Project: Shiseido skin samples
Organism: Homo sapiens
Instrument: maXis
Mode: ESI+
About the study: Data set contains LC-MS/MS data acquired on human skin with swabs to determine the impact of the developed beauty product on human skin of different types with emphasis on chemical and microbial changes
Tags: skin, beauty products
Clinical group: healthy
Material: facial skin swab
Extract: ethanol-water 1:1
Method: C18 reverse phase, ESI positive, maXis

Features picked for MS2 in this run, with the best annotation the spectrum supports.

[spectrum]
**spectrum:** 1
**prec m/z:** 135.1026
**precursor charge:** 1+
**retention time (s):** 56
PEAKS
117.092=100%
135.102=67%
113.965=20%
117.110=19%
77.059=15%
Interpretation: Likely formula C6H14O3 ([M+H]+, ion C6H15O3+). Likely class: Organooxygen compounds.
Assigned peaks: 77.059: C3H9O2+ (C3H6O lost); 117.092: C6H13O2+ (H2O lost); 135.102: C6H15O3+ precursor

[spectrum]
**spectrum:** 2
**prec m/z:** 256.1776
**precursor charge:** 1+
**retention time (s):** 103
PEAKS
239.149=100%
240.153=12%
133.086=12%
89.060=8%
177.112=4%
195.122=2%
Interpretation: pentaethylene glycol, OCCOCCOCCOCCOCCO; C10H22O6, [M+NH4]+. No standard was run. Likely class: Organooxygen compounds.
Assigned peaks: 89.060: C4H9O2+ (*CCOCCO); 133.086: C6H13O3+ (*CCOCCOCCO); 177.112: C8H17O4+ (*CCOCCOCCOCCO); 239.149: C10H23O6+ (NH3 lost)
Candidates for C10H22O6 [M+NH4]+, with the chance of each: 91% pentaethylene glycol, OCCOCCOCCOCCOCCO; 9% other

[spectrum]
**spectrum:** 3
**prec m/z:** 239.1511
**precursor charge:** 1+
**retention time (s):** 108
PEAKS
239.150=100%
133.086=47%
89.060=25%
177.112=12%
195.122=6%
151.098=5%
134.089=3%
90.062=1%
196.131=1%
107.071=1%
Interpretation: pentaethylene glycol, OCCOCCOCCOCCOCCO; C10H22O6, [M+H]+. No standard was run.
Assigned peaks: 89.060: C4H9O2+ (*CCOCCO); 133.086: C6H13O3+ (*CCOCCOCCO); 151.098: C6H15O4+ (*OCCOCCOCCO); 177.112: C8H17O4+ (*CCOCCOCCOCCO); 195.122: C8H19O5+ (C2H4O lost); 239.150: C10H23O6+ precursor
Candidates for C10H22O6 [M+H]+, with the chance of each: 93% pentaethylene glycol, OCCOCCOCCOCCOCCO; 7% other
